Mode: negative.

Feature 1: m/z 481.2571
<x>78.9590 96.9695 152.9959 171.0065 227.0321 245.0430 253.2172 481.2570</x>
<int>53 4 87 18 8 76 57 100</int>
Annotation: Level 3: LPG 16:1 | C22H43O9P | [M-H]-. CE 27.5.
Annotated peaks: 78.9590 O3P-; 96.9695 H2O4P-; 152.9959 C3H6O5P-; 171.0065 C3H8O6P-; 227.0321 C6H12O7P-; 245.0430 C6H14O8P-; 253.2172 C16H29O2-; 481.2570 C22H42O9P- precursor

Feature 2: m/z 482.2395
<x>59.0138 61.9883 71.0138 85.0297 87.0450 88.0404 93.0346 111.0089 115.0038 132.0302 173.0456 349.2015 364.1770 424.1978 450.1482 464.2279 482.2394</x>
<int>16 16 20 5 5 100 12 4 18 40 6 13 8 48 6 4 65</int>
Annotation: Ion formula probably C24H36NO9-. CE 27.5.
Annotated peaks: 59.0138 C2H3O2-; 71.0138 C3H3O2-; 85.0297 C4H5O2-; 87.0450 C4H7O2-; 88.0404 C3H6NO2-; 93.0346 C6H5O-; 111.0089 C5H3O3-; 115.0038 C4H3O4-; 132.0302 C4H6NO4-; 173.0456 C7H9O5-; 349.2015 C20H29O5-; 364.1770 C19H26NO6-; 424.1978 C21H30NO8- (loss of C3H6O); 482.2394 C24H36NO9- precursor

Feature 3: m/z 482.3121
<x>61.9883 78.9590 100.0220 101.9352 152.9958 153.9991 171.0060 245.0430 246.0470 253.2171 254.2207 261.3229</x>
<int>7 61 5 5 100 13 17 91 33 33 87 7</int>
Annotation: No confident match or formula. CE 27.5.

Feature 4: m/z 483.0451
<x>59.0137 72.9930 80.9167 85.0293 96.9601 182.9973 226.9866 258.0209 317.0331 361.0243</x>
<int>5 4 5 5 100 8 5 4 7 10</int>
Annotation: Ion C19H9F2N8O4S-; neutral C19H10F2N8O4S, RDBE 18; structure open. CE 27.5.
Annotated peaks: 72.9930 C2HO3-; 96.9601 HO4S-

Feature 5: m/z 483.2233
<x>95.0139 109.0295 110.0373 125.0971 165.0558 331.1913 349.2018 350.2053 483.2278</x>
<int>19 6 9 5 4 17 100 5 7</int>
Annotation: The ion is C24H35O10-. CE 27.5.
Annotated peaks: 95.0139 C5H3O2-; 109.0295 C6H5O2-; 125.0971 C8H13O-; 165.0558 C9H9O3-; 331.1913 C20H27O4-; 349.2018 C20H29O5-; 483.2278 C24H35O10- precursor

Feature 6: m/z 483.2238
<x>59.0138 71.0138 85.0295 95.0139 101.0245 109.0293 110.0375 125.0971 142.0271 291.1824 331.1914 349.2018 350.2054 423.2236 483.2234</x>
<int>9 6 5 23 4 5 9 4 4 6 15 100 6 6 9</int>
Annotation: The ion is C24H35O10-. CE 27.5.
Annotated peaks: 59.0138 C2H3O2-; 71.0138 C3H3O2-; 85.0295 C4H5O2-; 95.0139 C5H3O2-; 101.0245 C4H5O3-; 109.0293 C6H5O2-; 125.0971 C8H13O-; 291.1824 C14H27O6-; 331.1914 C20H27O4-; 349.2018 C20H29O5-; 483.2234 C24H35O10- precursor

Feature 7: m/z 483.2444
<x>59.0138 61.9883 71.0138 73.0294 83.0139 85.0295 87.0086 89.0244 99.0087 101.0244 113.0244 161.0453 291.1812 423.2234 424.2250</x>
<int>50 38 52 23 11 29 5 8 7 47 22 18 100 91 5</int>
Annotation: The ion is C21H39O12-. Class: Fatty Acyls. CE 27.5.
Annotated peaks: 59.0138 C2H3O2-; 71.0138 C3H3O2-; 73.0294 C3H5O2-; 83.0139 C4H3O2-; 85.0295 C4H5O2-; 87.0086 C3H3O3-; 89.0244 C3H5O3-; 99.0087 C4H3O3-; 101.0244 C4H5O3-; 113.0244 C5H5O3-; 161.0453 C6H9O5-; 291.1812 C14H27O6-; 423.2234 C19H35O10- (loss of C2H4O2)

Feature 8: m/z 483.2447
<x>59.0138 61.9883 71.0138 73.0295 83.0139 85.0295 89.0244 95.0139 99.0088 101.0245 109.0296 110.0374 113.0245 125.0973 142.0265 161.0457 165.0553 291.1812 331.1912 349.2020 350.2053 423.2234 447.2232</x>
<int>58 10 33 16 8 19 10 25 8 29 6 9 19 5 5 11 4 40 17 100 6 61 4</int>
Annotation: The ion is C21H39O12-. Class: Fatty Acyls. CE 27.5.
Annotated peaks: 59.0138 C2H3O2-; 71.0138 C3H3O2-; 73.0295 C3H5O2-; 83.0139 C4H3O2-; 85.0295 C4H5O2-; 89.0244 C3H5O3-; 95.0139 C5H3O2-; 99.0088 C4H3O3-; 101.0245 C4H5O3-; 109.0296 C6H5O2-; 113.0245 C5H5O3-; 125.0973 C8H13O-; 161.0457 C6H9O5-; 165.0553 C9H9O3-; 291.1812 C14H27O6-; 331.1912 C20H27O4-; 349.2020 C20H29O5-; 423.2234 C19H35O10- (loss of C2H4O2); 447.2232 C21H35O10- (loss of 2 H2O)

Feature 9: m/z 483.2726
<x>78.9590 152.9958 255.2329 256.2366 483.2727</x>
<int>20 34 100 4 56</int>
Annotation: Lipid: LPG 16:0 (C22H45O9P, [M-H]-). CE 27.5.
Annotated peaks: 78.9590 O3P-; 152.9958 C3H6O5P-; 255.2329 C16H31O2-; 483.2727 C22H44O9P- precursor

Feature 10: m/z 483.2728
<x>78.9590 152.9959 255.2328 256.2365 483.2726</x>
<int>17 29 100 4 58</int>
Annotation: Level 3: LPG 16:0 | C22H45O9P | [M-H]-. CE 27.5.
Annotated peaks: 78.9590 O3P-; 152.9959 C3H6O5P-; 255.2328 C16H31O2-; 483.2726 C22H44O9P- precursor

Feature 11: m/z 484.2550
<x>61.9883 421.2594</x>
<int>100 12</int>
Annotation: Ion formula probably C24H38NO9-. CE 27.5.

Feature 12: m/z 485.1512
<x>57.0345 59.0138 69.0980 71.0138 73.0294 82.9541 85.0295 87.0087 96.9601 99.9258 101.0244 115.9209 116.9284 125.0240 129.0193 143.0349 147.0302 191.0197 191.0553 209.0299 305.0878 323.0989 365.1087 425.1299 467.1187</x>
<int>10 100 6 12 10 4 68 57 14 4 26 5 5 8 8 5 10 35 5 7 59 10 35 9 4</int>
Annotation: Ion formula probably C18H29O15-. CE 27.5.
Annotated peaks: 57.0345 C3H5O-; 59.0138 C2H3O2-; 71.0138 C3H3O2-; 73.0294 C3H5O2-; 85.0295 C4H5O2-; 87.0087 C3H3O3-; 101.0244 C4H5O3-; 125.0240 C6H5O3-; 129.0193 C5H5O4-; 143.0349 C6H7O4-; 147.0302 C5H7O5-; 191.0197 C6H7O7-; 209.0299 C6H9O8-; 305.0878 C12H17O9-; 323.0989 C12H19O10-; 365.1087 C14H21O11-; 425.1299 C16H25O13- (loss of C2H4O2)

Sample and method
Organism listed for the study: Rostellularia procumbens
Acquired on: Q Exactive
Data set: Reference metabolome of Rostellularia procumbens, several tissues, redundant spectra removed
